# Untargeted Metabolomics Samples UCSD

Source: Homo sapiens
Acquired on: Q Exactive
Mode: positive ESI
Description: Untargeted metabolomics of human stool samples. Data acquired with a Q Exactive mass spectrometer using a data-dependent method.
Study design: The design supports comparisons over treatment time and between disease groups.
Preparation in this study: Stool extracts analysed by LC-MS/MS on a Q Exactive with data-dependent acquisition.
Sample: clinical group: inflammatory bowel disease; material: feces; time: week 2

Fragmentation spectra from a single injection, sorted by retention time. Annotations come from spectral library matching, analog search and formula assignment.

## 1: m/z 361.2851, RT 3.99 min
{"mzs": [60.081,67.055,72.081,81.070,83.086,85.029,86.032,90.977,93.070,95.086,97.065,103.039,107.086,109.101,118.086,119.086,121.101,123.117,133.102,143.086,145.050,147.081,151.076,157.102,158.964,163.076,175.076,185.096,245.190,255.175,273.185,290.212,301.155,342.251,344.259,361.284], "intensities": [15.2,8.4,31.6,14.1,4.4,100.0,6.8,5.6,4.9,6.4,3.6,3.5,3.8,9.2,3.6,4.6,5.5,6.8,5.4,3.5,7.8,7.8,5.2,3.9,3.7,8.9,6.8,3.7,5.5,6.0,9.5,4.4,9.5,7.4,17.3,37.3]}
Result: Ion formula C22H37N2O2+; adduct and structure open.

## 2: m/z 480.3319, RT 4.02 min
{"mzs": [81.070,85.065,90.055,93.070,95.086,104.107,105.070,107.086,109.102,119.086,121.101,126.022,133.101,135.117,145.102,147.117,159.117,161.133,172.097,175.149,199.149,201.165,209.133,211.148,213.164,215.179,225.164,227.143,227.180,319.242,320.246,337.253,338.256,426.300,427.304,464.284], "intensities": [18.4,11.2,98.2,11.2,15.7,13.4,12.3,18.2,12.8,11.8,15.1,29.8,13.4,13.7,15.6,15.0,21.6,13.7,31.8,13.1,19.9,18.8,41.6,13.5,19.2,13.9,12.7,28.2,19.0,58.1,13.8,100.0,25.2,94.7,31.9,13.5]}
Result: Tentative: Ala-CA (C27H45NO6, [M+H]+), CC(NC(=O)CCC(C)C1CCC2C3C(O)CC4CC(O)CCC4(C)C3CC(O)C12C)C(=O)O, or a close isomer. The spectrum does not separate it from Ala-aMCA (CC(NC(=O)CCC(C)C1CCC2C3C(O)C(O)C4CC(O)CCC4(C)C3CCC12C)C(=O)O).

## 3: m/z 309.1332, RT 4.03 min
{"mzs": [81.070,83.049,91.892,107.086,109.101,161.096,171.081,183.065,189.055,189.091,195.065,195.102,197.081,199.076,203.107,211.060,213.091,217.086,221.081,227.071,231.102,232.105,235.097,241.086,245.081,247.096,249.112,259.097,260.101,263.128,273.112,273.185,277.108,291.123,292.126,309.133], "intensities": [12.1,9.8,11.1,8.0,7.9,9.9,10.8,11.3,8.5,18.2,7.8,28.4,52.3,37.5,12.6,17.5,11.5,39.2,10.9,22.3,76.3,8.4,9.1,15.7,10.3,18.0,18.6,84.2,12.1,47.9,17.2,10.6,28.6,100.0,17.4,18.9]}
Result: Main product ions: 291.123 C16H19O5+, 263.128 C15H19O4+, 259.097 C15H15O4+, 231.102 C14H15O3+, 217.086 C13H13O3+, 197.081 C10H13O4+. C16H21O6+; most likely C16H20O6 as [M+H]+. No structure assigned.
Structure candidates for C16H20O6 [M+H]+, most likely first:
  COC1=C(OC)C(=O)C(CCC2(C)CCC(=O)O2)=C(C)C1=O (0.30)
  COC1=C(OC)C(=O)C(CC=C(C)CCC(=O)O)=C(C)C1=O (0.17)
  COCC12C(=O)C(OC)=CC(=O)C1CC=C(C)C2CC(=O)O (0.09)
  C=CCC1=C(C(C)(C)CC(=O)O)C(=O)C(OC)=C(OC)C1=O (0.04)
  other (0.40)

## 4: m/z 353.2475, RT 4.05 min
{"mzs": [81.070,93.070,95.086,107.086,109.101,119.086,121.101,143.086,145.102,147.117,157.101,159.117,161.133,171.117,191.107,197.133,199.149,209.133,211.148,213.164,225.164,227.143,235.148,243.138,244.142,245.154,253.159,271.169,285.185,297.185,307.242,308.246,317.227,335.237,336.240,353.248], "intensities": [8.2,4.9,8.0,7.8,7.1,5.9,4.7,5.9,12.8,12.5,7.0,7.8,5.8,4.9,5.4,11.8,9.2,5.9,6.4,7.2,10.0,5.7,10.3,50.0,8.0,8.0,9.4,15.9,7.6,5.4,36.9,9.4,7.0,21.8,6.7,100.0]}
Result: Fragment formulas: 307.242 C23H31+, 243.138 C16H19O2+. Ion formula C24H33O2+; adduct and structure open. Class: Steroids and steroid derivatives. Possibly formed in the source.

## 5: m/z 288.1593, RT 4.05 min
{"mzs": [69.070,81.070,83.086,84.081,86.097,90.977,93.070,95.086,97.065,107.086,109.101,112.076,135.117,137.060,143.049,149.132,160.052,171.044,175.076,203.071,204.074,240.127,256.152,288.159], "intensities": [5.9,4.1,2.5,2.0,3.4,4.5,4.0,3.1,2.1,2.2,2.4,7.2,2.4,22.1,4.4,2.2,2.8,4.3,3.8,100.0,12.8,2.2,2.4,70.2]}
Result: Ion formula C17H22NO3+; adduct and structure open.

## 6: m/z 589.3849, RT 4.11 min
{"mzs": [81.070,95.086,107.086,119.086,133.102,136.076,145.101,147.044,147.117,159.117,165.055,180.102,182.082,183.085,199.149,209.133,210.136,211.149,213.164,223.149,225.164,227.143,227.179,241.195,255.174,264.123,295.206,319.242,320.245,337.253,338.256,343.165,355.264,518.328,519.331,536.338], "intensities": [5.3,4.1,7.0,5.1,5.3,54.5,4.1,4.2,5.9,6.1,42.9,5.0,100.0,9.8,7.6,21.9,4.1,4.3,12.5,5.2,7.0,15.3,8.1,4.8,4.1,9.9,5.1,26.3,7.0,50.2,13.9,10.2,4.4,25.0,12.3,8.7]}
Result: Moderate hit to Tyr-CA, CC(CCC(=O)NC(Cc1ccc(O)cc1)C(=O)O)C1CCC2C3C(O)CC4CC(O)CCC4(C)C3CC(O)C12C; C33H49NO7 as [M+NH4]+. The formula is firmer than the structure.

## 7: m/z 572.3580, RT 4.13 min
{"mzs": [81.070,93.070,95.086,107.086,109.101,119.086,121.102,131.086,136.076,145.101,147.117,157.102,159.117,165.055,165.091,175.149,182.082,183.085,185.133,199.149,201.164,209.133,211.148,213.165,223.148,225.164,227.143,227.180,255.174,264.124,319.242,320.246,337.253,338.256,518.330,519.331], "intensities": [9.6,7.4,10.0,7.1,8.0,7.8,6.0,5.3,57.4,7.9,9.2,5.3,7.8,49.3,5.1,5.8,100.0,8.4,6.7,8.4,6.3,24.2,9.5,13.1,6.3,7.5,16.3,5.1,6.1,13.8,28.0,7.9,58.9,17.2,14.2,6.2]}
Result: Level 2: Tyr-CA | C33H49NO7 | [M+H]+ | CC(CCC(=O)NC(Cc1ccc(O)cc1)C(=O)O)C1CCC2C3C(O)CC4CC(O)CCC4(C)C3CC(O)C12C The isomer Tyr-aMCA (CC(CCC(=O)NC(Cc1ccc(O)cc1)C(=O)O)C1CCC2C3C(O)C(O)C4CC(O)CCC4(C)C3CCC12C) fits about as well.

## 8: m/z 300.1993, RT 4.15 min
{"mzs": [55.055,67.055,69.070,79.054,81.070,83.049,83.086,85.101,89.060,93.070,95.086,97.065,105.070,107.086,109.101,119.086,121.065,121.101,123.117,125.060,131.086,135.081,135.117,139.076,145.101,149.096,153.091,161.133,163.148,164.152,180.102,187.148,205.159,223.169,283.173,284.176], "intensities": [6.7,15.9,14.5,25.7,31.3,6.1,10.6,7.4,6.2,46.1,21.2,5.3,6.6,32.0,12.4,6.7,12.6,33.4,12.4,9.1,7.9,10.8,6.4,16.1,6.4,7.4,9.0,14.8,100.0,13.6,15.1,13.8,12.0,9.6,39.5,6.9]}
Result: Fragments: 163.148 C12H19+, 93.070 C7H9+. Ion formula C16H30NO2S+; adduct and structure open.

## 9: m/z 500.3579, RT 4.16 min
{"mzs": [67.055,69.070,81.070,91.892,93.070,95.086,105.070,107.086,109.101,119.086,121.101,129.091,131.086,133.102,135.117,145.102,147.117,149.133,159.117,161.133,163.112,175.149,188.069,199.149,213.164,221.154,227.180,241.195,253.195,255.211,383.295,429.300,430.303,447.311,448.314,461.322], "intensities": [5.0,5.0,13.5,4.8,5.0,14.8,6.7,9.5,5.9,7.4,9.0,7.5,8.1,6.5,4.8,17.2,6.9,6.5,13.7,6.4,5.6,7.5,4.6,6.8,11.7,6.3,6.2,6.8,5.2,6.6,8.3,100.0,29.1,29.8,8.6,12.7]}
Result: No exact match. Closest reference: trihydroxycholestanoic acid, CC(CCCC(C)C1CCC2C3C(O)CC4CC(O)CCC4(C)C3CC(O)C12C)C(=O)O ([M+NH4]+ 468.3684), shifted by +31.9898 (+O2). So [M+NH4]+ of C27H46O7. The link is tentative.

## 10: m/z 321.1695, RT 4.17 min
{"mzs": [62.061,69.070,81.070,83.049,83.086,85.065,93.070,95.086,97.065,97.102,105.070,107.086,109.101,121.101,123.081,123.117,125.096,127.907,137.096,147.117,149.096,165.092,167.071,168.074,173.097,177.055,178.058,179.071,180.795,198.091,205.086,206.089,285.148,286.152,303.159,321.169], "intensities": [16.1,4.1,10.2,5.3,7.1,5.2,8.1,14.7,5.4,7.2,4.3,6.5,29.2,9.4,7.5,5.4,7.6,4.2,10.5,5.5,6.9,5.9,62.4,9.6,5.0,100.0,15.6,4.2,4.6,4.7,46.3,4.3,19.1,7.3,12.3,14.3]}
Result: Assigned ions: 177.055 C10H9O3+, 167.071 C9H11O3+. Ion formula C18H25O5+; adduct and structure open.

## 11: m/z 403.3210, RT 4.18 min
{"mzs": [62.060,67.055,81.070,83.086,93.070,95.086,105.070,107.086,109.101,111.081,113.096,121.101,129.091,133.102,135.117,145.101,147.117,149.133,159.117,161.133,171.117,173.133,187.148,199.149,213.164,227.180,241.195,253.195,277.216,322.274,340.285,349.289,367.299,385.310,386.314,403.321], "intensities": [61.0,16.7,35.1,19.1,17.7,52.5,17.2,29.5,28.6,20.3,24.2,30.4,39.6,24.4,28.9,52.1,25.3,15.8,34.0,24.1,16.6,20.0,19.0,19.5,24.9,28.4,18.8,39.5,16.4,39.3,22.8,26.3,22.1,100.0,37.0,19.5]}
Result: Fragment formulas: 385.310 C26H41O2+, 145.101 C11H13+, 129.091 C7H13O2+, 95.086 C7H11+. Ion formula C26H43O3+; adduct and structure open.

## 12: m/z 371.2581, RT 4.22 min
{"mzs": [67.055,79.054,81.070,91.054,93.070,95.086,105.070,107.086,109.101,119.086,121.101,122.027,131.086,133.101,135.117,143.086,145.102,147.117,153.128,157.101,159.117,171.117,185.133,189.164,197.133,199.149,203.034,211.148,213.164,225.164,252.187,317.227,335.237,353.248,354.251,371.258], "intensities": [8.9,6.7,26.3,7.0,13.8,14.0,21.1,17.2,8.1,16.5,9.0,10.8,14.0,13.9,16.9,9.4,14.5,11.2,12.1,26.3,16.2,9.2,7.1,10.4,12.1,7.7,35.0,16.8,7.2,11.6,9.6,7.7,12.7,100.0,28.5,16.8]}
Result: Ion formula C24H35O3+; adduct and structure open.

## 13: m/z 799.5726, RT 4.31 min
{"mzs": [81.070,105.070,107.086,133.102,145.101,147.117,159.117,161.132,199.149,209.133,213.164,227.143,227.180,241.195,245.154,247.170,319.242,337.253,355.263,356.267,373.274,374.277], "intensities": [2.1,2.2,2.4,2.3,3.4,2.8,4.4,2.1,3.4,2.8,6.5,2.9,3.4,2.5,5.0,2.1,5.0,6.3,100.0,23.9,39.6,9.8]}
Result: Ion formula C48H79O9+; adduct and structure open. This ion alone may not settle the call.

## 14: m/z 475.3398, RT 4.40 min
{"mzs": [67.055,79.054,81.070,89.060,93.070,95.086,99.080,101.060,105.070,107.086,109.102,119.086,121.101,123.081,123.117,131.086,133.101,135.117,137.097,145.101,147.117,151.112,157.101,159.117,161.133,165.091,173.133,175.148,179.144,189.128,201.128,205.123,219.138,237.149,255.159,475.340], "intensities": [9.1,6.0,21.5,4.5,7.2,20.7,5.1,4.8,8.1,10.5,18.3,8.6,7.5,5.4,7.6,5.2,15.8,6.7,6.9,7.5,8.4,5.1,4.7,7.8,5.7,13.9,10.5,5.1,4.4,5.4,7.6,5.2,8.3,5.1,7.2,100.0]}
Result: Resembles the [M+H]+ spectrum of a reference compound (CC(C(O)C=CC(C)(C)O)C1CCC2(C)C3C(=O)C=C4C(CCC(O)C4(C)C)C3(C)CCC12C, m/z 473.3625); the precursor differs by +O -CH2. So [M+H]+ of C29H46O5. The link is tentative.

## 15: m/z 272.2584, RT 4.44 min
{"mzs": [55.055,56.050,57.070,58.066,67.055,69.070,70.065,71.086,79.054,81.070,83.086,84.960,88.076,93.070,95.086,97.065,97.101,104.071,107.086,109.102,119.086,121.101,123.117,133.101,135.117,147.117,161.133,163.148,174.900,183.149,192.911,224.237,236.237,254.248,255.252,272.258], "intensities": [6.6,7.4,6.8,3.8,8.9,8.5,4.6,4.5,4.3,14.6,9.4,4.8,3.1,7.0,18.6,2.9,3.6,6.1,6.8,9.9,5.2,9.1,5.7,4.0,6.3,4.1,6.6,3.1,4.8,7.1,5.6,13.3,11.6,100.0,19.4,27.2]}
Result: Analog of SPB 17:1;O2; mass difference -14.0157, -CH2. That gives C16H33NO2 ([M+H]+). The scaffold is a hypothesis.

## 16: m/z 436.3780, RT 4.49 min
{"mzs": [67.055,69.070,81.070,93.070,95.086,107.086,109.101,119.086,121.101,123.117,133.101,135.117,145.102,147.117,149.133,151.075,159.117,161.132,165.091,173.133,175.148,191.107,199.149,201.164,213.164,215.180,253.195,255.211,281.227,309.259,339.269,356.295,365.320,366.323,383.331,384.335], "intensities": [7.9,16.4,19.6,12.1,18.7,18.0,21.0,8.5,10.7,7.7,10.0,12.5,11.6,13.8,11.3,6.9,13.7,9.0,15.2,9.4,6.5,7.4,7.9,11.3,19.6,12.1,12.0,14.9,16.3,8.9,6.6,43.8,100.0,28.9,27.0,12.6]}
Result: Ion formula C27H50NO3+; adduct and structure open.

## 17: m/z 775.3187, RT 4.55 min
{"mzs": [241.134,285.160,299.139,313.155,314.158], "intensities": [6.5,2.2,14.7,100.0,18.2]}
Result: Peaks explained: 313.155 C18H21N2O3+, 299.139 C17H19N2O3+, 241.134 C15H17N2O+. Ion formula C40H47N4O12+; adduct and structure open.

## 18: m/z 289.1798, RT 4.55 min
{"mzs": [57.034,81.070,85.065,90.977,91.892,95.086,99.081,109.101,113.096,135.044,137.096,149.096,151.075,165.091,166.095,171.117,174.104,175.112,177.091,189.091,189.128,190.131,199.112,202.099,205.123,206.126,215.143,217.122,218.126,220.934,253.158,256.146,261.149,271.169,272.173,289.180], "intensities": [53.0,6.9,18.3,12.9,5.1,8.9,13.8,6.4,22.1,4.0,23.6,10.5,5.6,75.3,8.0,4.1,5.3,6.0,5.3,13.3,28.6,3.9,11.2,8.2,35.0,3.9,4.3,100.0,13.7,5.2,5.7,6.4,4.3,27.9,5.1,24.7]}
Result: Fragment formulas: 217.122 C14H17O2+, 205.123 C13H17O2+, 165.091 C10H13O2+, 57.034 C3H5O+. Ion formula C18H25O3+; adduct and structure open.
